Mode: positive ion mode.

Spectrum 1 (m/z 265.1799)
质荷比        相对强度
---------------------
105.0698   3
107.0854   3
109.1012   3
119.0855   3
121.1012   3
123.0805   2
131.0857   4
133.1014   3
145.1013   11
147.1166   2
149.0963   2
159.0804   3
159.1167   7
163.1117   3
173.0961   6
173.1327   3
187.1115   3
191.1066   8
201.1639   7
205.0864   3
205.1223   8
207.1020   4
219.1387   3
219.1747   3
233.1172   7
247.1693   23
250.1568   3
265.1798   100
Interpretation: Ion C16H25O3+, likely [M+H]+ of C16H24O3; structure open. Observed at 9.5 min.
Fragment ions: 265.1798: precursor; 250.1568: C15H22O3+•; 247.1693: C16H23O2+ (loss of H2O); 219.1747: C15H23O+ (loss of CH2O2); 219.1387: C14H19O2+ (loss of C2H6O); 207.1020: C12H15O3+ (loss of C4H10); 205.1223: C13H17O2+ (loss of C3H8O); 201.1639: C15H21+ (loss of CH2O2 + H2O); 191.1066: C12H15O2+ (loss of C4H10O); 187.1115: C13H15O+ (loss of C3H10O2); 173.1327: C13H17+ (loss of C3H8O3); 163.1117: C11H15O+ (loss of C5H10O2); 159.1167: C12H15+ (loss of C4H10O3); 149.0963: C10H13O+ (loss of C6H12O2); 147.1166: C11H15+ (loss of C5H10O3); 145.1013: C11H13+ (loss of C5H12O3); 133.1014: C10H13+ (loss of C6H12O3); 131.0857: C10H11+ (loss of C6H14O3); 123.0805: C8H11O+ (loss of C8H14O2); 121.1012: C9H13+ (loss of C7H12O3); 119.0855: C9H11+ (loss of C7H14O3); 109.1012: C8H13+ (loss of C8H12O3); 107.0854: C8H11+ (loss of C8H14O3); 105.0698: C8H9+ (loss of C8H16O3)

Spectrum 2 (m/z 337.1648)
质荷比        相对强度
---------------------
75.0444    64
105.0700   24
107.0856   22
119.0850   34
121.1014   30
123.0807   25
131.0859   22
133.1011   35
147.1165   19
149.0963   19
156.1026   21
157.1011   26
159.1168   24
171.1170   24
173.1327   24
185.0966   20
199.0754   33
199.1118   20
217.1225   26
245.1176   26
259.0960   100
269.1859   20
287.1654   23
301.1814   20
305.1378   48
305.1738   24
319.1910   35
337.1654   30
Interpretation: Ion C18H25O6+, likely [M+H]+ of C18H24O6; structure open. Observed at 9.2 min.
Fragment ions: 337.1654: precursor; 305.1378: C17H21O5+ (loss of CH4O); 259.0960: C15H15O4+ (loss of C3H10O2); 245.1176: C15H17O3+ (loss of C3H8O3); 217.1225: C14H17O2+ (loss of C4H8O4); 199.1118: C14H15O+ (loss of C4H10O5); 185.0966: C13H13O+ (loss of C5H12O5); 173.1327: C13H17+ (loss of C5H8O6); 171.1170: C13H15+ (loss of C5H10O6); 159.1168: C12H15+ (loss of C6H10O6); 157.1011: C12H13+ (loss of C6H12O6); 149.0963: C10H13O+ (loss of C8H12O5); 147.1165: C11H15+ (loss of C7H10O6); 133.1011: C10H13+; 131.0859: C10H11+; 123.0807: C8H11O+; 121.1014: C9H13+; 119.0850: C9H11+; 107.0856: C8H11+; 105.0700: C8H9+; 75.0444: C3H7O2+

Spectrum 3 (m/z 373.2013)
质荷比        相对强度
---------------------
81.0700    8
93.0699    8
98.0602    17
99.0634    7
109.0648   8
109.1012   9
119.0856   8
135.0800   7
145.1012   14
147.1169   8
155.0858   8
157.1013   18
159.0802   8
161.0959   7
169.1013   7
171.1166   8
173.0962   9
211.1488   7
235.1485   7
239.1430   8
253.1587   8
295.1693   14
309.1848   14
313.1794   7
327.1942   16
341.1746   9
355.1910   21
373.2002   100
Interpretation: The ion is C22H29O5+. Observed at 9.2 min.
Fragment ions: 373.2002: precursor; 355.1910: C22H27O4+ (loss of H2O); 341.1746: C21H25O4+ (loss of CH4O); 327.1942: C21H27O3+ (loss of CH2O2); 313.1794: C20H25O3+ (loss of C2H4O2); 309.1848: C21H25O2+ (loss of CH2O2 + H2O); 295.1693: C20H23O2+ (loss of C2H6O3); 253.1587: C18H21O+ (loss of C4H8O4); 239.1430: C17H19O+ (loss of C5H10O4); 235.1485: C18H19+ (loss of C4H10O5); 211.1488: C16H19+ (loss of C6H10O5); 173.0962: C12H13O+; 171.1166: C13H15+; 169.1013: C13H13+; 161.0959: C11H13O+; 159.0802: C11H11O+; 157.1013: C12H13+; 155.0858: C12H11+; 147.1169: C11H15+; 145.1012: C11H13+; 135.0800: C9H11O+; 119.0856: C9H11+; 109.1012: C8H13+; 109.0648: C7H9O+; 93.0699: C7H9+; 81.0700: C6H9+

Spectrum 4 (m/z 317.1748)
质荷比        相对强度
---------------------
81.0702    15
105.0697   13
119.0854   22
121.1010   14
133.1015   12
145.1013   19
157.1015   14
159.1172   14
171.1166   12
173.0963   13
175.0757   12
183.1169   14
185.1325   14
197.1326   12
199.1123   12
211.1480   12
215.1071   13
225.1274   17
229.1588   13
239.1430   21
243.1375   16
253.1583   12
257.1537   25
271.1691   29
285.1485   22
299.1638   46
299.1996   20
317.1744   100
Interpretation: The ion is C19H25O4+. Observed at 9.3 min.
Fragment ions: 317.1744: precursor; 299.1638: C19H23O3+ (loss of H2O); 285.1485: C18H21O3+ (loss of CH4O); 271.1691: C18H23O2+ (loss of CH2O2); 257.1537: C17H21O2+ (loss of C2H4O2); 253.1583: C18H21O+ (loss of CH2O2 + H2O); 243.1375: C16H19O2+ (loss of C3H6O2); 239.1430: C17H19O+ (loss of C2H6O3); 229.1588: C16H21O+ (loss of C3H4O3); 225.1274: C16H17O+ (loss of C3H8O3); 215.1071: C14H15O2+ (loss of C5H10O2); 211.1480: C16H19+ (loss of C3H6O4); 199.1123: C14H15O+ (loss of C5H10O3); 197.1326: C15H17+ (loss of C4H8O4); 185.1325: C14H17+ (loss of C5H8O4); 183.1169: C14H15+ (loss of C5H10O4); 175.0757: C11H11O2+ (loss of C8H14O2); 173.0963: C12H13O+ (loss of C7H12O3); 171.1166: C13H15+ (loss of C6H10O4); 159.1172: C12H15+ (loss of C7H10O4); 157.1015: C12H13+ (loss of C7H12O4); 145.1013: C11H13+ (loss of C8H12O4); 133.1015: C10H13+ (loss of C9H12O4); 121.1010: C9H13+ (loss of C10H12O4); 119.0854: C9H11+ (loss of C10H14O4); 105.0697: C8H9+; 81.0702: C6H9+

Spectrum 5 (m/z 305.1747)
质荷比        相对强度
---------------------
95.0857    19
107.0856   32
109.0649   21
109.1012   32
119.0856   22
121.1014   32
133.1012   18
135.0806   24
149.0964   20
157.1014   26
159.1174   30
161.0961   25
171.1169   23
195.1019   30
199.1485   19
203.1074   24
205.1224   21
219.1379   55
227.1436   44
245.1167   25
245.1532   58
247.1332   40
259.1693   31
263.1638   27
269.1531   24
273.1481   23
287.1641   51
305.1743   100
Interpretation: The ion is C18H25O4+. Observed at 9.2 min.
Fragment ions: 305.1743: precursor; 287.1641: C18H23O3+ (loss of H2O); 273.1481: C17H21O3+ (loss of CH4O); 269.1531: C18H21O2+ (loss of 2 H2O); 263.1638: C16H23O3+ (loss of C2H2O); 259.1693: C17H23O2+ (loss of CH2O2); 247.1332: C15H19O3+ (loss of C3H6O); 245.1532: C16H21O2+ (loss of C2H4O2); 245.1167: C15H17O3+ (loss of C3H8O); 227.1436: C16H19O+ (loss of C2H6O3); 219.1379: C14H19O2+ (loss of C4H6O2); 205.1224: C13H17O2+ (loss of C5H8O2); 203.1074: C13H15O2+ (loss of C5H10O2); 199.1485: C15H19+ (loss of C3H6O4); 195.1019: C11H15O3+ (loss of C7H10O); 171.1169: C13H15+ (loss of C5H10O4); 161.0961: C11H13O+ (loss of C7H12O3); 159.1174: C12H15+ (loss of C6H10O4); 157.1014: C12H13+ (loss of C6H12O4); 149.0964: C10H13O+ (loss of C8H12O3); 135.0806: C9H11O+ (loss of C9H14O3); 133.1012: C10H13+ (loss of C8H12O4); 121.1014: C9H13+ (loss of C9H12O4); 119.0856: C9H11+ (loss of C9H14O4); 109.1012: C8H13+ (loss of C10H12O4); 109.0649: C7H9O+ (loss of C11H16O3); 107.0856: C8H11+ (loss of C10H14O4); 95.0857: C7H11+

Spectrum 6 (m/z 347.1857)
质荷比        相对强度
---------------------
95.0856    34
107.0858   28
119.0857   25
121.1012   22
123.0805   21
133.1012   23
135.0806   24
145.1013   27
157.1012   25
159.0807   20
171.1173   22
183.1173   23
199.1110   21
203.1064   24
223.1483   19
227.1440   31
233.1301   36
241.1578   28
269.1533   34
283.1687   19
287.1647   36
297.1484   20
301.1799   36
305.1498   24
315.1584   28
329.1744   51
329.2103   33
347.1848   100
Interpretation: The ion is C20H27O5+. Observed at 9.4 min.
Fragment ions: 347.1848: precursor; 329.1744: C20H25O4+ (loss of H2O); 315.1584: C19H23O4+ (loss of CH4O); 301.1799: C19H25O3+ (loss of CH2O2); 297.1484: C19H21O3+ (loss of CH6O2); 287.1647: C18H23O3+ (loss of C2H4O2); 283.1687: C19H23O2+ (loss of CH2O2 + H2O); 269.1533: C18H21O2+ (loss of C2H6O3); 241.1578: C17H21O+ (loss of C3H6O4); 227.1440: C16H19O+ (loss of C4H8O4); 223.1483: C17H19+ (loss of C3H8O5); 203.1064: C13H15O2+ (loss of C7H12O3); 199.1110: C14H15O+ (loss of C6H12O4); 183.1173: C14H15+ (loss of C6H12O5); 171.1173: C13H15+ (loss of C7H12O5); 159.0807: C11H11O+ (loss of C9H16O4); 157.1012: C12H13+ (loss of C8H14O5); 145.1013: C11H13+; 135.0806: C9H11O+; 133.1012: C10H13+; 123.0805: C8H11O+; 121.1012: C9H13+; 119.0857: C9H11+; 107.0858: C8H11+; 95.0856: C7H11+

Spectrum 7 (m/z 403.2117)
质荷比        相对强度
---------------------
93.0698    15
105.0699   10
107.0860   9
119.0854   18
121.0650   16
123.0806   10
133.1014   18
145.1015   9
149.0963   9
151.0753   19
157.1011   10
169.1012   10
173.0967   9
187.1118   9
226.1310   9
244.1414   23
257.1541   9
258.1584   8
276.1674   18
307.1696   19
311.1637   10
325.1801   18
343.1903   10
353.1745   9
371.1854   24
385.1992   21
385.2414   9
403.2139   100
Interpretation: The ion is C23H31O6+. Observed at 9.3 min.
Fragment ions: 403.2139: precursor; 371.1854: C22H27O5+ (loss of CH4O); 353.1745: C22H25O4+ (loss of CH6O2); 343.1903: C21H27O4+ (loss of C2H4O2); 325.1801: C21H25O3+ (loss of C2H6O3); 311.1637: C20H23O3+ (loss of C3H8O3); 307.1696: C21H23O2+ (loss of C2H8O4); 257.1541: C17H21O2+ (loss of C6H10O4); 187.1118: C13H15O+; 173.0967: C12H13O+; 169.1012: C13H13+; 157.1011: C12H13+; 151.0753: C9H11O2+; 149.0963: C10H13O+; 145.1015: C11H13+; 133.1014: C10H13+; 123.0806: C8H11O+; 121.0650: C8H9O+; 119.0854: C9H11+; 107.0860: C8H11+; 105.0699: C8H9+; 93.0698: C7H9+

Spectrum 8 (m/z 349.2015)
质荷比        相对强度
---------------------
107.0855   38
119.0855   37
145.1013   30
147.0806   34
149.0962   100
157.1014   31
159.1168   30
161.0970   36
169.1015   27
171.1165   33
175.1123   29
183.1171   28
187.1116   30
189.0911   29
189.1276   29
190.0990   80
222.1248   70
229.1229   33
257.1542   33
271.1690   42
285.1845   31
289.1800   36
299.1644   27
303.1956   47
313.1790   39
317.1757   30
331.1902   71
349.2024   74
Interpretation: The ion is C20H29O5+. Observed at 9.3 min.
Fragment ions: 349.2024: precursor; 331.1902: C20H27O4+ (loss of H2O); 317.1757: C19H25O4+ (loss of CH4O); 313.1790: C20H25O3+ (loss of 2 H2O); 303.1956: C19H27O3+ (loss of CH2O2); 299.1644: C19H23O3+ (loss of CH6O2); 289.1800: C18H25O3+ (loss of C2H4O2); 285.1845: C19H25O2+ (loss of CH2O2 + H2O); 271.1690: C18H23O2+ (loss of C2H6O3); 257.1542: C17H21O2+ (loss of C3H8O3); 229.1229: C15H17O2+ (loss of C5H12O3); 222.1248: C13H18O3+•; 190.0990: C12H14O2+•; 189.1276: C13H17O+ (loss of C7H12O4); 189.0911: C12H13O2+ (loss of C8H16O3); 187.1116: C13H15O+ (loss of C7H14O4); 183.1171: C14H15+ (loss of C6H14O5); 175.1123: C12H15O+ (loss of C8H14O4); 171.1165: C13H15+ (loss of C7H14O5); 169.1015: C13H13+ (loss of C7H16O5); 161.0970: C11H13O+ (loss of C9H16O4); 159.1168: C12H15+ (loss of C8H14O5); 157.1014: C12H13+ (loss of C8H16O5); 149.0962: C10H13O+; 147.0806: C10H11O+; 145.1013: C11H13+; 119.0855: C9H11+; 107.0855: C8H11+

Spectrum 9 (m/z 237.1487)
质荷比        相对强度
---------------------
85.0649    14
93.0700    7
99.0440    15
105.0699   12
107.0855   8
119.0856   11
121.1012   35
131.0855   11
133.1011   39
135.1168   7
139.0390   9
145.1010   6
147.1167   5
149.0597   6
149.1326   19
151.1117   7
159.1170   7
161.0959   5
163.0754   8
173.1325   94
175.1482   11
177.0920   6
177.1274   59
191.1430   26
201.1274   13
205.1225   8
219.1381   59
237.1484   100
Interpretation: Ion C14H21O3+, likely [M+H]+ of C14H20O3; structure open. Observed at 9.4 min.
Fragment ions: 237.1484: precursor; 219.1381: C14H19O2+ (loss of H2O); 205.1225: C13H17O2+ (loss of CH4O); 201.1274: C14H17O+ (loss of 2 H2O); 191.1430: C13H19O+ (loss of CH2O2); 177.1274: C12H17O+ (loss of C2H4O2); 177.0920: C11H13O2+ (loss of C3H8O); 175.1482: C13H19+ (loss of CH2O3); 173.1325: C13H17+ (loss of CH2O2 + H2O); 163.0754: C10H11O2+ (loss of C4H10O); 161.0959: C11H13O+ (loss of C3H8O2); 159.1170: C12H15+ (loss of C2H6O3); 151.1117: C10H15O+ (loss of C4H6O2); 149.1326: C11H17+ (loss of C3H4O3); 149.0597: C9H9O2+ (loss of C5H12O); 147.1167: C11H15+ (loss of C3H6O3); 145.1010: C11H13+ (loss of C3H8O3); 139.0390: C7H7O3+ (loss of C7H14); 135.1168: C10H15+ (loss of C4H6O3); 133.1011: C10H13+ (loss of C4H8O3); 131.0855: C10H11+ (loss of C4H10O3); 121.1012: C9H13+ (loss of C5H8O3); 119.0856: C9H11+ (loss of C5H10O3); 107.0855: C8H11+ (loss of C6H10O3); 105.0699: C8H9+ (loss of C6H12O3); 99.0440: C5H7O2+ (loss of C9H14O); 93.0700: C7H9+ (loss of C7H12O3); 85.0649: C5H9O+ (loss of C9H12O2)

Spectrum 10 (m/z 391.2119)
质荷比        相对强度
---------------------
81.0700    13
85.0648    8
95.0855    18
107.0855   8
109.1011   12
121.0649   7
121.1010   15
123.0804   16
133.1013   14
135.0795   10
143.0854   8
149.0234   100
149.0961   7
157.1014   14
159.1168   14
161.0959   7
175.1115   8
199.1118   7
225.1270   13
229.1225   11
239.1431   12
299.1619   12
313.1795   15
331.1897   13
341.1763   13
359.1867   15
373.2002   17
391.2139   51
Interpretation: The ion is C22H31O6+. Observed at 9.5 min.
Fragment ions: 391.2139: precursor; 373.2002: C22H29O5+ (loss of H2O); 359.1867: C21H27O5+ (loss of CH4O); 331.1897: C20H27O4+ (loss of C2H4O2); 313.1795: C20H25O3+ (loss of C2H6O3); 239.1431: C17H19O+ (loss of C5H12O5); 229.1225: C15H17O2+ (loss of C7H14O4); 225.1270: C16H17O+ (loss of C6H14O5); 199.1118: C14H15O+ (loss of C8H16O5); 175.1115: C12H15O+; 161.0959: C11H13O+; 159.1168: C12H15+; 157.1014: C12H13+; 149.0961: C10H13O+; 149.0234: C8H5O3+; 143.0854: C11H11+; 133.1013: C10H13+; 123.0804: C8H11O+; 121.1010: C9H13+; 121.0649: C8H9O+; 109.1011: C8H13+; 107.0855: C8H11+; 95.0855: C7H11+; 85.0648: C5H9O+; 81.0700: C6H9+

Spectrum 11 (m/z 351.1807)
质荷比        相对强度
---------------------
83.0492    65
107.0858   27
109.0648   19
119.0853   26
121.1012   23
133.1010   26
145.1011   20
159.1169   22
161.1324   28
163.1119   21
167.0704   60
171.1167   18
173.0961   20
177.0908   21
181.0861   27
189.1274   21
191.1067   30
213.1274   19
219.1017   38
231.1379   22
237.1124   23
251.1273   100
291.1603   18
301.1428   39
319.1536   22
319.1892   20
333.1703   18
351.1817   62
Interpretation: The ion is C19H27O6+. Observed at 9.5 min.
Fragment ions: 351.1817: precursor; 333.1703: C19H25O5+ (loss of H2O); 319.1536: C18H23O5+ (loss of CH4O); 301.1428: C18H21O4+ (loss of CH6O2); 291.1603: C17H23O4+ (loss of C2H4O2); 251.1273: C14H19O4+ (loss of C5H8O2); 237.1124: C13H17O4+ (loss of C6H10O2); 231.1379: C15H19O2+ (loss of C4H8O4); 219.1017: C13H15O3+ (loss of C6H12O3); 213.1274: C15H17O+ (loss of C4H10O5); 191.1067: C12H15O2+ (loss of C7H12O4); 189.1274: C13H17O+ (loss of C6H10O5); 181.0861: C10H13O3+ (loss of C9H14O3); 177.0908: C11H13O2+ (loss of C8H14O4); 173.0961: C12H13O+ (loss of C7H14O5); 171.1167: C13H15+ (loss of C6H12O6); 167.0704: C9H11O3+ (loss of C10H16O3); 163.1119: C11H15O+ (loss of C8H12O5); 161.1324: C12H17+ (loss of C7H10O6); 159.1169: C12H15+ (loss of C7H12O6); 145.1011: C11H13+; 133.1010: C10H13+; 121.1012: C9H13+; 119.0853: C9H11+; 109.0648: C7H9O+; 107.0858: C8H11+; 83.0492: C5H7O+

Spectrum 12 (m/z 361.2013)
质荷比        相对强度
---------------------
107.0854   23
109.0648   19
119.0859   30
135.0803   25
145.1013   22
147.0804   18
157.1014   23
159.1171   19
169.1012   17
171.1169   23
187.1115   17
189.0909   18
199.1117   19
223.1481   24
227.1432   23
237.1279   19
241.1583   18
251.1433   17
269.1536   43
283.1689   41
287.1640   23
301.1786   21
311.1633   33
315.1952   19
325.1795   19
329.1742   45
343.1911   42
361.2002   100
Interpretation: The ion is C21H29O5+. Observed at 9.5 min.
Fragment ions: 361.2002: precursor; 343.1911: C21H27O4+ (loss of H2O); 329.1742: C20H25O4+ (loss of CH4O); 325.1795: C21H25O3+ (loss of 2 H2O); 315.1952: C20H27O3+ (loss of CH2O2); 311.1633: C20H23O3+ (loss of CH6O2); 287.1640: C18H23O3+ (loss of C3H6O2); 283.1689: C19H23O2+ (loss of C2H6O3); 269.1536: C18H21O2+ (loss of C3H8O3); 251.1433: C18H19O+ (loss of C3H10O4); 241.1583: C17H21O+ (loss of C4H8O4); 227.1432: C16H19O+ (loss of C5H10O4); 223.1481: C17H19+ (loss of C4H10O5); 199.1117: C14H15O+ (loss of C7H14O4); 189.0909: C12H13O2+ (loss of C9H16O3); 187.1115: C13H15O+ (loss of C8H14O4); 171.1169: C13H15+ (loss of C8H14O5); 169.1012: C13H13+ (loss of C8H16O5); 159.1171: C12H15+; 157.1014: C12H13+; 147.0804: C10H11O+; 145.1013: C11H13+; 135.0803: C9H11O+; 119.0859: C9H11+; 109.0648: C7H9O+; 107.0854: C8H11+

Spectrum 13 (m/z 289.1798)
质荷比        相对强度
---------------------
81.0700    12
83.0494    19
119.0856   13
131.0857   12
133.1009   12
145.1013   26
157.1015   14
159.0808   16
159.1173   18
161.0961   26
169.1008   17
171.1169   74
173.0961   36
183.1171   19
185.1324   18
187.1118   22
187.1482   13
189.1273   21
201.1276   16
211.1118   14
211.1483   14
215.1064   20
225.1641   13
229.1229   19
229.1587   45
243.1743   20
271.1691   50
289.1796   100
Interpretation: The ion is C18H25O3+. Observed at 9.4 min.
Fragment ions: 289.1796: precursor; 271.1691: C18H23O2+ (loss of H2O); 243.1743: C17H23O+ (loss of CH2O2); 229.1587: C16H21O+ (loss of C2H4O2); 229.1229: C15H17O2+ (loss of C3H8O); 225.1641: C17H21+ (loss of CH2O2 + H2O); 215.1064: C14H15O2+ (loss of C4H10O); 211.1483: C16H19+ (loss of C2H6O3); 211.1118: C15H15O+ (loss of C3H10O2); 201.1276: C14H17O+ (loss of C4H8O2); 189.1273: C13H17O+ (loss of C5H8O2); 187.1482: C14H19+ (loss of C4H6O3); 187.1118: C13H15O+ (loss of C5H10O2); 185.1324: C14H17+ (loss of C4H8O3); 183.1171: C14H15+ (loss of C4H10O3); 173.0961: C12H13O+ (loss of C6H12O2); 171.1169: C13H15+ (loss of C5H10O3); 169.1008: C13H13+ (loss of C5H12O3); 161.0961: C11H13O+ (loss of C7H12O2); 159.1173: C12H15+ (loss of C6H10O3); 159.0808: C11H11O+ (loss of C7H14O2); 157.1015: C12H13+ (loss of C6H12O3); 145.1013: C11H13+ (loss of C7H12O3); 133.1009: C10H13+ (loss of C8H12O3); 131.0857: C10H11+ (loss of C8H14O3); 119.0856: C9H11+ (loss of C9H14O3); 83.0494: C5H7O+; 81.0700: C6H9+

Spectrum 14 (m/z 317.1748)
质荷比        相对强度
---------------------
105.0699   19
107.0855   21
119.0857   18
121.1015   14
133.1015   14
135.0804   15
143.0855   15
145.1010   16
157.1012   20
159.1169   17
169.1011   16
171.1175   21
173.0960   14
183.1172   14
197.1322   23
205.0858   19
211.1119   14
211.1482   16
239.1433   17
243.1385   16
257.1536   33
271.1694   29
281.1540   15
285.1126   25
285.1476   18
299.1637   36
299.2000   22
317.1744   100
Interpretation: The ion is C19H25O4+. Observed at 9.5 min.
Fragment ions: 317.1744: precursor; 299.1637: C19H23O3+ (loss of H2O); 285.1476: C18H21O3+ (loss of CH4O); 281.1540: C19H21O2+ (loss of 2 H2O); 271.1694: C18H23O2+ (loss of CH2O2); 257.1536: C17H21O2+ (loss of C2H4O2); 243.1385: C16H19O2+ (loss of C3H6O2); 239.1433: C17H19O+ (loss of C2H6O3); 211.1482: C16H19+ (loss of C3H6O4); 211.1119: C15H15O+ (loss of C4H10O3); 205.0858: C12H13O3+ (loss of C7H12O); 197.1322: C15H17+ (loss of C4H8O4); 183.1172: C14H15+ (loss of C5H10O4); 173.0960: C12H13O+ (loss of C7H12O3); 171.1175: C13H15+ (loss of C6H10O4); 169.1011: C13H13+ (loss of C6H12O4); 159.1169: C12H15+ (loss of C7H10O4); 157.1012: C12H13+ (loss of C7H12O4); 145.1010: C11H13+ (loss of C8H12O4); 143.0855: C11H11+ (loss of C8H14O4); 135.0804: C9H11O+ (loss of C10H14O3); 133.1015: C10H13+ (loss of C9H12O4); 121.1015: C9H13+ (loss of C10H12O4); 119.0857: C9H11+ (loss of C10H14O4); 107.0855: C8H11+; 105.0699: C8H9+

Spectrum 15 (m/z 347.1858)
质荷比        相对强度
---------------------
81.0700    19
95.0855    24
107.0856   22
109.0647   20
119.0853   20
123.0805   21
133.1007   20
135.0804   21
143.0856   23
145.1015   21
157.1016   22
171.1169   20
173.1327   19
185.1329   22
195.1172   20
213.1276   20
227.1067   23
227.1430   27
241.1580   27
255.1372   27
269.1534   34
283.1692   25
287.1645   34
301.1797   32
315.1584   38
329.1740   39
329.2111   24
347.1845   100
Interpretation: The ion is C20H27O5+. Observed at 9.5 min.
Fragment ions: 347.1845: precursor; 329.1740: C20H25O4+ (loss of H2O); 315.1584: C19H23O4+ (loss of CH4O); 301.1797: C19H25O3+ (loss of CH2O2); 287.1645: C18H23O3+ (loss of C2H4O2); 283.1692: C19H23O2+ (loss of CH2O2 + H2O); 269.1534: C18H21O2+ (loss of C2H6O3); 255.1372: C17H19O2+ (loss of C3H8O3); 241.1580: C17H21O+ (loss of C3H6O4); 227.1430: C16H19O+ (loss of C4H8O4); 227.1067: C15H15O2+ (loss of C5H12O3); 213.1276: C15H17O+ (loss of C5H10O4); 195.1172: C15H15+ (loss of C5H12O5); 185.1329: C14H17+ (loss of C6H10O5); 173.1327: C13H17+ (loss of C7H10O5); 171.1169: C13H15+ (loss of C7H12O5); 157.1016: C12H13+ (loss of C8H14O5); 145.1015: C11H13+; 143.0856: C11H11+; 135.0804: C9H11O+; 133.1007: C10H13+; 123.0805: C8H11O+; 119.0853: C9H11+; 109.0647: C7H9O+; 107.0856: C8H11+; 95.0855: C7H11+; 81.0700: C6H9+

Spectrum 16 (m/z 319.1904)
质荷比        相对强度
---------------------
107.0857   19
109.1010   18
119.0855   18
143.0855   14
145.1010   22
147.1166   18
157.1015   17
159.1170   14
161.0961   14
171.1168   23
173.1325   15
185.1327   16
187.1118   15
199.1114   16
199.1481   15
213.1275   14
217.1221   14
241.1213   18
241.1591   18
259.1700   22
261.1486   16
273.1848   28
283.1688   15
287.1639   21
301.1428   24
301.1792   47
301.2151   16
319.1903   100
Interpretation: The ion is C19H27O4+. Observed at 9.5 min.
Fragment ions: 319.1903: precursor; 301.1792: C19H25O3+ (loss of H2O); 287.1639: C18H23O3+ (loss of CH4O); 283.1688: C19H23O2+ (loss of 2 H2O); 273.1848: C18H25O2+ (loss of CH2O2); 261.1486: C16H21O3+ (loss of C3H6O); 259.1700: C17H23O2+ (loss of C2H4O2); 241.1591: C17H21O+ (loss of C2H6O3); 217.1221: C14H17O2+ (loss of C5H10O2); 213.1275: C15H17O+ (loss of C4H10O3); 199.1481: C15H19+ (loss of C4H8O4); 199.1114: C14H15O+ (loss of C5H12O3); 187.1118: C13H15O+ (loss of C6H12O3); 185.1327: C14H17+ (loss of C5H10O4); 173.1325: C13H17+ (loss of C6H10O4); 171.1168: C13H15+ (loss of C6H12O4); 161.0961: C11H13O+ (loss of C8H14O3); 159.1170: C12H15+ (loss of C7H12O4); 157.1015: C12H13+ (loss of C7H14O4); 147.1166: C11H15+ (loss of C8H12O4); 145.1010: C11H13+ (loss of C8H14O4); 143.0855: C11H11+ (loss of C8H16O4); 119.0855: C9H11+; 109.1010: C8H13+; 107.0857: C8H11+

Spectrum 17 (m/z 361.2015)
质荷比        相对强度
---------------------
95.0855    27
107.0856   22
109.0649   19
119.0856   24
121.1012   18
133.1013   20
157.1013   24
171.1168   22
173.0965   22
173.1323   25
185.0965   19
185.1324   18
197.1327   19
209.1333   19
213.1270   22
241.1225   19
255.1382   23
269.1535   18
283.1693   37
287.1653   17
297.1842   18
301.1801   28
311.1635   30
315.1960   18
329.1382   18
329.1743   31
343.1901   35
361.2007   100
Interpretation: The ion is C21H29O5+. Observed at 9.3 min.
Fragment ions: 361.2007: precursor; 343.1901: C21H27O4+ (loss of H2O); 329.1743: C20H25O4+ (loss of CH4O); 315.1960: C20H27O3+ (loss of CH2O2); 311.1635: C20H23O3+ (loss of CH6O2); 301.1801: C19H25O3+ (loss of C2H4O2); 297.1842: C20H25O2+ (loss of CH2O2 + H2O); 287.1653: C18H23O3+ (loss of C3H6O2); 283.1693: C19H23O2+ (loss of C2H6O3); 269.1535: C18H21O2+ (loss of C3H8O3); 255.1382: C17H19O2+ (loss of C4H10O3); 241.1225: C16H17O2+ (loss of C5H12O3); 213.1270: C15H17O+ (loss of C6H12O4); 209.1333: C16H17+ (loss of C5H12O5); 197.1327: C15H17+ (loss of C6H12O5); 185.1324: C14H17+ (loss of C7H12O5); 185.0965: C13H13O+ (loss of C8H16O4); 173.1323: C13H17+ (loss of C8H12O5); 173.0965: C12H13O+ (loss of C9H16O4); 171.1168: C13H15+ (loss of C8H14O5); 157.1013: C12H13+; 133.1013: C10H13+; 121.1012: C9H13+; 119.0856: C9H11+; 109.0649: C7H9O+; 107.0856: C8H11+; 95.0855: C7H11+

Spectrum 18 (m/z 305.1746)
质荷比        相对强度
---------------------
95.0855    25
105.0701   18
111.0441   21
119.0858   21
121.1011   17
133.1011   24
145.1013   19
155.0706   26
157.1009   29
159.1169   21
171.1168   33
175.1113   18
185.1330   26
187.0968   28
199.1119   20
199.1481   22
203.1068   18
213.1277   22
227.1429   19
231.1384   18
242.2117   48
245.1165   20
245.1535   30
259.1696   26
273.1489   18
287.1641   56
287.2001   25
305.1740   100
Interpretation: The ion is C18H25O4+. Observed at 9.3 min.
Fragment ions: 305.1740: precursor; 287.1641: C18H23O3+ (loss of H2O); 273.1489: C17H21O3+ (loss of CH4O); 259.1696: C17H23O2+ (loss of CH2O2); 245.1535: C16H21O2+ (loss of C2H4O2); 245.1165: C15H17O3+ (loss of C3H8O); 231.1384: C15H19O2+ (loss of C3H6O2); 227.1429: C16H19O+ (loss of C2H6O3); 213.1277: C15H17O+ (loss of C3H8O3); 203.1068: C13H15O2+ (loss of C5H10O2); 199.1481: C15H19+ (loss of C3H6O4); 199.1119: C14H15O+ (loss of C4H10O3); 187.0968: C9H15O4+ (loss of C9H10); 185.1330: C14H17+ (loss of C4H8O4); 175.1113: C12H15O+ (loss of C6H10O3); 171.1168: C13H15+ (loss of C5H10O4); 159.1169: C12H15+ (loss of C6H10O4); 157.1009: C12H13+ (loss of C6H12O4); 155.0706: C8H11O3+ (loss of C10H14O); 145.1013: C11H13+ (loss of C7H12O4); 133.1011: C10H13+ (loss of C8H12O4); 121.1011: C9H13+ (loss of C9H12O4); 119.0858: C9H11+ (loss of C9H14O4); 111.0441: C6H7O2+ (loss of C12H18O2); 105.0701: C8H9+; 95.0855: C7H11+

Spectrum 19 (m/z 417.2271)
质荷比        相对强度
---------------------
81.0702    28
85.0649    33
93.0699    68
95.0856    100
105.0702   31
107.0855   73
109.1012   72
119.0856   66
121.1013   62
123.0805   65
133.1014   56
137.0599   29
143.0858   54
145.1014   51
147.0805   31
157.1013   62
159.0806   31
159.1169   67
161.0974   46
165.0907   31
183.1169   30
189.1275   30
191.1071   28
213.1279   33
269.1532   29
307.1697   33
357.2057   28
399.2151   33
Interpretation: Unassigned. Observed at 9.5 min.

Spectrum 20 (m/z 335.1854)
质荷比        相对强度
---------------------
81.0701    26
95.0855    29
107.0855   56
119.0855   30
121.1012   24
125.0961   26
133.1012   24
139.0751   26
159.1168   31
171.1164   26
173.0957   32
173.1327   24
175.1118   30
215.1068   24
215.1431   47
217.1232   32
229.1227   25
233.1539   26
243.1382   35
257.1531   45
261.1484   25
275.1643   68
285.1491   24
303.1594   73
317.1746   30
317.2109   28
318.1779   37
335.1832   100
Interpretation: No confident match or formula. Observed at 9.4 min.

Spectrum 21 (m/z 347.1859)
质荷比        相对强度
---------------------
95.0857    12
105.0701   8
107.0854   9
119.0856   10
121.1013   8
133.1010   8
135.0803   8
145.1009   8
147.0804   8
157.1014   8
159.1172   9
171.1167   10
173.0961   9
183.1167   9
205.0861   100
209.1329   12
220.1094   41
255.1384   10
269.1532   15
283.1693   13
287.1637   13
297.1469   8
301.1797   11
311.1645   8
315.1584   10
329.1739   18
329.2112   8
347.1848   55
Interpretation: The ion is C20H27O5+. Observed at 9.2 min.
Fragment ions: 347.1848: precursor; 329.1739: C20H25O4+ (loss of H2O); 315.1584: C19H23O4+ (loss of CH4O); 311.1645: C20H23O3+ (loss of 2 H2O); 301.1797: C19H25O3+ (loss of CH2O2); 287.1637: C18H23O3+ (loss of C2H4O2); 283.1693: C19H23O2+ (loss of CH2O2 + H2O); 269.1532: C18H21O2+ (loss of C2H6O3); 255.1384: C17H19O2+ (loss of C3H8O3); 220.1094: C13H16O3+•; 209.1329: C16H17+ (loss of C4H10O5); 205.0861: C12H13O3+ (loss of C8H14O2); 183.1167: C14H15+ (loss of C6H12O5); 173.0961: C12H13O+ (loss of C8H14O4); 171.1167: C13H15+ (loss of C7H12O5); 159.1172: C12H15+ (loss of C8H12O5); 157.1014: C12H13+ (loss of C8H14O5); 147.0804: C10H11O+; 145.1009: C11H13+; 135.0803: C9H11O+; 133.1010: C10H13+; 121.1013: C9H13+; 119.0856: C9H11+; 107.0854: C8H11+; 105.0701: C8H9+; 95.0857: C7H11+

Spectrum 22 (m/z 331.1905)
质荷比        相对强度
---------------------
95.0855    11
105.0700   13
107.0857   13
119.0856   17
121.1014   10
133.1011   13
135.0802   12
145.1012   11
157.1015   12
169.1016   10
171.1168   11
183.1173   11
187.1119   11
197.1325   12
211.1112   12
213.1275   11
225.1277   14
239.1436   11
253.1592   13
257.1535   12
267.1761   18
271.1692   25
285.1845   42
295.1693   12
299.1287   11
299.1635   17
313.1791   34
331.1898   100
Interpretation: The ion is C20H27O4+. Observed at 9.2 min.
Fragment ions: 331.1898: precursor; 313.1791: C20H25O3+ (loss of H2O); 299.1635: C19H23O3+ (loss of CH4O); 295.1693: C20H23O2+ (loss of 2 H2O); 285.1845: C19H25O2+ (loss of CH2O2); 271.1692: C18H23O2+ (loss of C2H4O2); 257.1535: C17H21O2+ (loss of C3H6O2); 253.1592: C18H21O+ (loss of C2H6O3); 239.1436: C17H19O+ (loss of C3H8O3); 225.1277: C16H17O+ (loss of C4H10O3); 213.1275: C15H17O+ (loss of C5H10O3); 211.1112: C15H15O+ (loss of C5H12O3); 197.1325: C15H17+ (loss of C5H10O4); 187.1119: C13H15O+ (loss of C7H12O3); 183.1173: C14H15+ (loss of C6H12O4); 171.1168: C13H15+ (loss of C7H12O4); 169.1016: C13H13+ (loss of C7H14O4); 157.1015: C12H13+ (loss of C8H14O4); 145.1012: C11H13+ (loss of C9H14O4); 135.0802: C9H11O+ (loss of C11H16O3); 133.1011: C10H13+ (loss of C10H14O4); 121.1014: C9H13+; 119.0856: C9H11+; 107.0857: C8H11+; 105.0700: C8H9+; 95.0855: C7H11+

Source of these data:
Source given for the study: environmental samples
Instrument: Q Exactive
This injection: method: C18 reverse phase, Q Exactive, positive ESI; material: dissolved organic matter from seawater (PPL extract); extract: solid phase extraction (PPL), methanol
Study: Lab ETNP 2017 and 2018
MassIVE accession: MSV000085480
